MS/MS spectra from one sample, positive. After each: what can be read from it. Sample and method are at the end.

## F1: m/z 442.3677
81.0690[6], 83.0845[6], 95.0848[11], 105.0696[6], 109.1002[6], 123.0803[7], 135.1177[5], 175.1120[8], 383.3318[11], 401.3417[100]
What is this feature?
Composition C29H48NO2+; not identified further. This ion alone may not settle the call. Confidence 0.96. Retention time: 18.8 min.

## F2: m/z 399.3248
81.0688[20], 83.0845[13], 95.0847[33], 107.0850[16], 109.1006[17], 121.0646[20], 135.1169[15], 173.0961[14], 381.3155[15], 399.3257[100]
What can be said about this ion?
Fragment formulas: 135.1169 C10H15+, 121.0646 C8H9O+, 109.1006 C8H13+, 107.0850 C8H11+, 95.0847 C7H11+, 81.0688 C6H9+. Composition C27H43O2+; not identified further. Confidence 1.00. Retention time: 19.1 min.
Ranked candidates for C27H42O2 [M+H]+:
- CC(CCCC(C)(C)O)C1CCC2C3CC=C4CC(=O)C=CC4(C)C3CCC12C: 0.09
- CC(C)CCCC(C)C1CCC2C3CC(=O)C4CC(=O)C=CC4(C)C3CCC12C: 0.07
- CC(C)CCCC(C)C1CCC2C3C=CC4=CC(=O)C(O)CC4(C)C3CCC12C: 0.07
- none of these: 0.77

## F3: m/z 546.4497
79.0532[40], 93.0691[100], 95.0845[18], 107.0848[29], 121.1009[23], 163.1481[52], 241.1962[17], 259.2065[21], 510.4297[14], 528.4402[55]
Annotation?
Fragments: 528.4402 C34H58NO3+, 163.1481 C12H19+, 93.0691 C7H9+, 79.0532 C6H7+. Ion C34H60NO4+; neutral C34H59NO4, RDBE 6; structure open. Retention time: 19.3 min.

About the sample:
Species: Acanthophora
Instrument: impact II
Preparation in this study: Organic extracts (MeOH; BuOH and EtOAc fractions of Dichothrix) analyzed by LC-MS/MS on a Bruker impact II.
Data set: Sea Urchin Feeding studies
Repository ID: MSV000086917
